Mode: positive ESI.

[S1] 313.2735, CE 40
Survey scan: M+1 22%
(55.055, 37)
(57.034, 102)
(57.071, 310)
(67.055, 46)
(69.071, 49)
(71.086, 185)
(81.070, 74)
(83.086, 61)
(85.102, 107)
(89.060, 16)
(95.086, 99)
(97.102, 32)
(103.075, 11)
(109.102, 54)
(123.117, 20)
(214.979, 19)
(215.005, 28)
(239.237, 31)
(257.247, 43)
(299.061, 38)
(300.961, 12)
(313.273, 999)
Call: Main product ions: 95.086 C7H11+, 85.102 C6H13+, 81.070 C6H9+, 71.086 C5H11+, 57.071 C4H9+, 57.034 C3H5O+. Composition C19H37O3+; not identified further. Likely class: Glycerolipids. Observed at 9.7 min.

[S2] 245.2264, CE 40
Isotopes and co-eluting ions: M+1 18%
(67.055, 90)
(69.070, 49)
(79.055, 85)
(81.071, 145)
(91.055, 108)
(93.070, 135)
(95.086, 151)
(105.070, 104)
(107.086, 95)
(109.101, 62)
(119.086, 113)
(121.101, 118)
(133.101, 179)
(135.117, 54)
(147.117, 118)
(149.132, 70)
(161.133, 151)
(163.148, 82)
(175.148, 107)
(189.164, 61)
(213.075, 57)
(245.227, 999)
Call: Fragment formulas: 161.133 C12H17+, 133.101 C10H13+, 121.101 C9H13+, 95.086 C7H11+, 93.070 C7H9+, 81.071 C6H9+. Composition C18H29+; not identified further. Possibly formed in the source. Observed at 9.8 min.

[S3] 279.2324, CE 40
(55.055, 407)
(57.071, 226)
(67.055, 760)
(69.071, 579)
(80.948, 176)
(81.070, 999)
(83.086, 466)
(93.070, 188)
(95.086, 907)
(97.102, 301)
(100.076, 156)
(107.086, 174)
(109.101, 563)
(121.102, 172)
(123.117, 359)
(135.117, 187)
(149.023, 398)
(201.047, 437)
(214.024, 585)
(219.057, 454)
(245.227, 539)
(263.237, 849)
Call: Composition C18H31O2+; not identified further. Observed at 9.8 min.

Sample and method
Species: Triticum aestivum
Instrument: Thermo Q Exactive HF-X Orbitrap
This injection: material: grain; method: positive polarity, C18; extract: 80% methanol; strain: Zhoumai 22; sample source: wheat grains; chromatography: Reversed phase; Thermo Hypersil GOLD C18 (100 x 2.1mm, 1.9um)
Dataset: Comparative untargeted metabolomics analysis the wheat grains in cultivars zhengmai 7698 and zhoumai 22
